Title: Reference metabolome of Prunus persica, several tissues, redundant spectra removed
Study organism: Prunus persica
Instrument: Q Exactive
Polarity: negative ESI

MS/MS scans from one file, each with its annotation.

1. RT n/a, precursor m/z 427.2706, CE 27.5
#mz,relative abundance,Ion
59.0139,1000,C2H3O2-
235.1696,39,
275.2019,72,C18H27O2-
293.2121,45,C18H29O3-
What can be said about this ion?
Ion formula C23H39O7-; adduct and structure open.

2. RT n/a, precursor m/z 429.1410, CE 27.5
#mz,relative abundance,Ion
59.0139,89,C2H3O2-
71.0139,63,C3H3O2-
89.0245,40,C3H5O3-
101.0245,32,
117.0348,283,C8H5O-
119.0503,174,C8H7O-
121.0297,70,C7H5O2-
145.0297,1000,C9H5O2-
163.0402,173,C9H7O3-
429.1380,388,C19H25O11- precursor
Which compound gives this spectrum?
C19H25O11-; most likely C19H26O11 as [M-H]-. No structure assigned.
Ranked candidates for C19H26O11 [M-H]-: O=C(C=Cc1ccc(O)cc1)OCC1OC(OCC(O)C(O)CO)C(O)C(O)C1O (in silico): 0.09; O=C(C=Cc1ccc(O)cc1)OC1C(CO)OC(OCC(O)C(O)CO)C(O)C1O (in silico): 0.04; none of these: 0.87

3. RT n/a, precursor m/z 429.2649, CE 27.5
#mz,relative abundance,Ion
100.9336,38,
111.0453,61,C6H7O2-
115.9208,274,
151.0401,102,C8H7O3-
180.0429,52,
193.0871,33,
203.0715,45,C12H11O3-
207.0665,64,C11H11O4-
221.0822,1000,C12H13O4-
222.0900,244,C12H14O4-•
233.0819,42,C13H13O4-
235.0975,70,C13H15O4-
429.2650,836,C26H37O5- precursor
Which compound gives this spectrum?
C26H37O5-; most likely C26H38O5 as [M-H]-. No structure assigned.
Ranked candidates for C26H38O5 [M-H]-: C=C(C)C1CCC(C)(O)C1CC1=C(O)C(C)(CC=C(C)C)C(=O)C(C(=O)C(C)C)=C1O: 0.18; CC(C)=CCC1(C)C(=O)C(C(=O)C(C)C)=C(O)C2=C1OC(C)(C)C1CCC(C)(O)C1C2: 0.12; C=C(C)C1CCC(C)(O)C(C2=C(O)C(C)(CC=C(C)C)C(=O)C(C(=O)C(C)C)=C2O)C1: 0.08; C=C(C)C1CC(CC2=C(O)C(C)(CC=C(C)C)C(=O)C(C(=O)C(C)C)=C2O)C(C)(O)C1: 0.04; none of these: 0.58

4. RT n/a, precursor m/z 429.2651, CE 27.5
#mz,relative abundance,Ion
111.0453,74,C6H7O2-
151.0401,83,C8H7O3-
203.0712,31,
207.0663,78,C11H11O4-
208.0743,33,
219.0672,27,
221.0823,867,C12H13O4-
222.0900,164,C12H14O4-•
233.0818,139,C13H13O4-
235.0979,124,C13H15O4-
360.1940,30,
429.2654,1000,C26H37O5- precursor
What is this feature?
C26H37O5-; most likely C26H38O5 as [M-H]-. No structure assigned.
Ranked candidates for C26H38O5 [M-H]-: C=C(C)C1CCC(C)(O)C1CC1=C(O)C(C)(CC=C(C)C)C(=O)C(C(=O)C(C)C)=C1O: 0.18; CC(C)=CCC1(C)C(=O)C(C(=O)C(C)C)=C(O)C2=C1OC(C)(C)C1CCC(C)(O)C1C2: 0.12; C=C(C)C1CCC(C)(O)C(C2=C(O)C(C)(CC=C(C)C)C(=O)C(C(=O)C(C)C)=C2O)C1: 0.08; C=C(C)C1CC(CC2=C(O)C(C)(CC=C(C)C)C(=O)C(C(=O)C(C)C)=C2O)C(C)(O)C1: 0.04; none of these: 0.58

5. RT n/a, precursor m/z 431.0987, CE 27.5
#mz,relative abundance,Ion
59.0139,526,C2H3O2-
71.0139,86,C3H3O2-
89.0246,60,C3H5O3-
99.0089,68,C4H3O3-
101.0245,46,C4H5O3-
121.0296,953,C7H5O2-
133.0295,45,C8H5O2-
134.0376,80,
135.0454,1000,C8H7O2-
147.0300,98,C5H7O5-
161.0246,172,C9H5O3-
179.0352,511,C9H7O4-
181.0876,61,C10H13O3-
269.0672,180,C12H13O7-
309.0617,148,C14H13O8-
What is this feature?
C21H19O10-; most likely C21H20O10 as [M-H]-. No structure assigned.

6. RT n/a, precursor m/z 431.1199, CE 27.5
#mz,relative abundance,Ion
59.0139,202,C2H3O2-
71.0139,139,C3H3O2-
73.0296,180,C3H5O2-
87.0089,683,C3H3O3-
105.0195,79,C3H5O4-
121.0296,949,C7H5O2-
135.0454,1000,C8H7O2-
163.0396,75,C9H7O3-
431.1200,678,C18H23O12- precursor
Best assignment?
C18H23O12-; most likely C18H24O12 as [M-H]-. No structure assigned.

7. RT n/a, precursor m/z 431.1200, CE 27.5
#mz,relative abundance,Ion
59.0138,180,C2H3O2-
71.0139,180,C3H3O2-
73.0295,65,C3H5O2-
85.0295,64,C4H5O2-
89.0244,420,C3H5O3-
93.0346,44,C6H5O-
95.0140,38,
99.0087,76,C4H3O3-
101.0242,88,C4H5O3-
108.0219,900,C6H4O2-•
109.0297,786,C6H5O2-
113.0243,55,C5H5O3-
119.0500,52,C8H7O-
121.0296,127,C7H5O2-
133.0509,78,C5H9O4-
152.0118,1000,C7H4O4-•
153.0195,391,C7H5O4-
297.0604,68,
315.0731,201,C13H15O9-
387.0911,69,
431.1175,993,C18H23O12- precursor
Best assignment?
C18H23O12-; most likely C18H24O12 as [M-H]-. No structure assigned.

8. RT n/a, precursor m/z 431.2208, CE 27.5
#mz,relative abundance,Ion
78.9591,671,O3P-
96.9697,73,H2O4P-
152.9961,1000,C3H6O5P-
171.0065,33,
431.2210,70,C21H36O7P- precursor
What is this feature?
Lipid LPA 18:3 (C21H37O7P, [M-H]-); chains and positions are not fixed.

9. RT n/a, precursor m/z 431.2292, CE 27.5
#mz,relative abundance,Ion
59.0139,1000,C2H3O2-
71.0139,43,C3H3O2-
89.0245,49,C3H5O3-
121.0296,208,C7H5O2-
Best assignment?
Ion formula C21H35O9-; adduct and structure open.

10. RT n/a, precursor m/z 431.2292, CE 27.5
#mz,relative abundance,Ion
59.0139,1000,C2H3O2-
71.0139,43,C3H3O2-
89.0245,49,C3H5O3-
121.0296,208,C7H5O2-
Identity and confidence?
Ion formula C21H35O9-; adduct and structure open.

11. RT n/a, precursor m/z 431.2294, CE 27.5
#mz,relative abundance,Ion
59.0139,1000,C2H3O2-
71.0138,92,C3H3O2-
85.0295,42,C4H5O2-
89.0245,32,C3H5O3-
101.0244,76,C4H5O3-
113.0242,41,C5H5O3-
161.0456,55,C6H9O5-
371.2078,159,C19H31O7-
Identity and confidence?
Level 3: related to the [M+HCOO]- ion of 3,5,5-Trimethyl-4-[3-(beta-D-glucopyranosyloxy)butyl]-2-cyclohexene-1-one, CC1=CC(=O)CC(C)(C)C1CCC(C)OC1OC(CO)C(O)C(O)C1O, with +CH2 (+14.0157 Da). That gives C20H34O7 ([M+HCOO]-). Suggests one more CH2 (methylated form or homolog).

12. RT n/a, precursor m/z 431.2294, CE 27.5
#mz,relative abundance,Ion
59.0139,1000,C2H3O2-
71.0138,43,C3H3O2-
101.0244,31,C4H5O3-
121.0295,139,
135.0452,127,
179.0350,51,
211.0404,43,
239.0355,32,
371.2085,50,C19H31O7-
Which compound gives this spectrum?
Level 3: related to the [M+HCOO]- ion of a known compound, CC(=O)C=CC1C(C)CC(OC2OC(CO)C(O)C(O)C2O)CC1(C)C, with +CH2 (+14.0157 Da). Likely C20H34O7, observed as [M+HCOO]-. Likely change: one more CH2 (methylated form or homolog). Treat the relationship as a lead only.

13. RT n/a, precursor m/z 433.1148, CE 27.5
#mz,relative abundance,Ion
59.0139,251,C2H3O2-
61.9884,39,
71.0138,73,C3H3O2-
83.0139,35,
85.0296,69,C4H5O2-
101.0243,59,C4H5O3-
107.0138,61,
108.0218,1000,C6H4O2-•
109.0296,599,C6H5O2-
117.0347,131,C8H5O-
119.0503,134,C8H7O-
151.0040,170,
152.0116,836,C7H4O4-•
153.0194,255,C7H5O4-
271.0611,181,C15H11O5-
315.0733,268,C13H15O9-
433.1147,610,C21H21O10- precursor
Identity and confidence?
C21H21O10-; most likely C21H22O10 as [M-H]-. No structure assigned.

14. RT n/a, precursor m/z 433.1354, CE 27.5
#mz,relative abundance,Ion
59.0139,243,C2H3O2-
71.0139,131,C3H3O2-
85.0297,57,C4H5O2-
89.0245,112,C3H5O3-
93.0347,538,C6H5O-
96.9601,163,
101.0242,77,C4H5O3-
133.0297,137,C8H5O2-
135.0454,94,C8H7O2-
136.0164,58,
137.0245,1000,C7H5O3-
151.0404,41,C8H7O3-
151.0611,67,C5H11O5-
161.0246,53,C9H5O3-
177.0201,35,
179.0352,250,C9H7O4-
182.0222,56,
191.0562,93,C7H11O6-
197.0457,45,C9H9O5-
215.0024,41,
239.0562,123,C11H11O6-
351.0733,84,C16H15O9-
373.1497,39,
433.1357,689,C18H25O12- precursor
What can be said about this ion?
Ion formula C18H25O12-; adduct and structure open.

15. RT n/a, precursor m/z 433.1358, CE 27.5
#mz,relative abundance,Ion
93.0346,612,C6H5O-
137.0245,1000,C7H5O3-
What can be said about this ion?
C18H25O12-; most likely C18H26O12 as [M-H]-. No structure assigned.
Ranked candidates for C18H26O12 [M-H]-: O=C(OCC1OC(OCC(O)C(O)C(O)CO)C(O)C(O)C1O)c1ccc(O)cc1: 0.07; O=C(OCC1OC(OCC(O)(CO)C(O)CO)C(O)C(O)C1O)c1ccc(O)cc1 (in silico): 0.04; none of these: 0.89

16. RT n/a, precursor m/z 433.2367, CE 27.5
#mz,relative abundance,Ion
78.9591,806,O3P-
96.9696,82,H2O4P-
152.9961,1000,C3H6O5P-
433.2369,156,C21H38O7P- precursor
Annotation?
C21H38O7P-; most likely C21H39O7P as [M-H]-. No structure assigned.

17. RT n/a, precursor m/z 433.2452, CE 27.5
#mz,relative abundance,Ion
59.0139,1000,C2H3O2-
71.0139,36,
89.0246,32,
What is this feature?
Ion formula C21H37O9-; adduct and structure open.

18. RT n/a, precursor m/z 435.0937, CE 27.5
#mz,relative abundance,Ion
69.0345,46,C4H5O-
83.0141,28,
97.0294,55,C5H5O2-
107.0142,27,
121.0297,87,C7H5O2-
123.0090,86,
124.0166,349,C6H4O3-•
125.0245,811,C6H5O3-
137.0245,36,C7H5O3-
149.9960,542,
151.0036,38,
168.0065,745,C7H4O5-•
169.0144,57,C7H5O5-
313.0574,28,
417.0832,29,
435.0941,1000,C20H19O11- precursor
What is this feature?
C20H19O11-; most likely C20H20O11 as [M-H]-. No structure assigned.

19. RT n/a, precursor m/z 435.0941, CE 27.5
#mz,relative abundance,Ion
57.0346,100,C3H5O-
65.0034,126,C4HO-
81.0348,45,C5H5O-
83.0139,241,C4H3O2-
107.0140,237,
121.0295,55,C7H5O2-
124.0167,50,
125.0245,663,C6H5O3-
151.0039,1000,
168.0063,49,
169.0144,261,C7H5O5-
175.0037,59,
193.0142,45,C9H5O5-
435.0940,869,C20H19O11- precursor
Best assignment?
C20H19O11-; most likely C20H20O11 as [M-H]-. No structure assigned.

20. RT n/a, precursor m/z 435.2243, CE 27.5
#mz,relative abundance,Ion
59.0139,556,C2H3O2-
183.1392,135,C11H19O2-
195.1393,106,C12H19O2-
213.1501,1000,C12H21O3-
Identity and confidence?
Ion formula C20H35O10-; adduct and structure open.

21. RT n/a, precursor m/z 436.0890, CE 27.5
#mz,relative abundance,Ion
61.9884,86,
69.0346,48,C4H5O-
83.0141,29,
95.0140,31,
97.0294,49,C5H5O2-
107.0136,46,
122.0249,186,C6H4NO2-
123.0089,121,
124.0166,365,C6H4O3-•
125.0245,829,C6H5O3-
137.0249,72,C7H5O3-
149.9960,554,
151.0036,37,
168.0065,842,C7H4O5-•
169.0147,62,C7H5O5-
191.0561,30,
313.0580,50,C13H13O9-
418.0784,42,C19H16NO10-
436.0893,1000,C19H18NO11- precursor
What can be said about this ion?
Ion formula C19H18NO11-; adduct and structure open.

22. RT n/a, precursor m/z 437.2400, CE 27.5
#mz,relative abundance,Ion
55.0189,32,C3H3O-
57.0345,24,C3H5O-
59.0139,264,C2H3O2-
71.0139,153,C3H3O2-
71.0503,29,C4H7O-
72.9933,28,C2HO3-
73.0295,59,C3H5O2-
83.0142,40,C4H3O2-
85.0297,101,C4H5O2-
87.0090,25,C3H3O3-
88.9883,28,C2HO4-
89.0247,28,C3H5O3-
93.0345,34,C6H5O-
99.0090,21,C4H3O3-
101.0245,124,C4H5O3-
111.0093,21,C5H3O3-
113.0246,44,C5H5O3-
121.0296,81,C7H5O2-
135.0453,54,C8H7O2-
155.1081,26,C9H15O2-
157.1236,52,C9H17O2-
175.0403,33,C10H7O3-
179.0350,23,C9H7O4-
191.0562,92,C7H11O6-
275.1873,63,C14H27O5-
399.1315,24,
419.2296,136,C20H35O9-
437.2398,1000,C20H37O10- precursor
What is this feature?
C20H37O10-; most likely C20H38O10 as [M-H]-. No structure assigned.
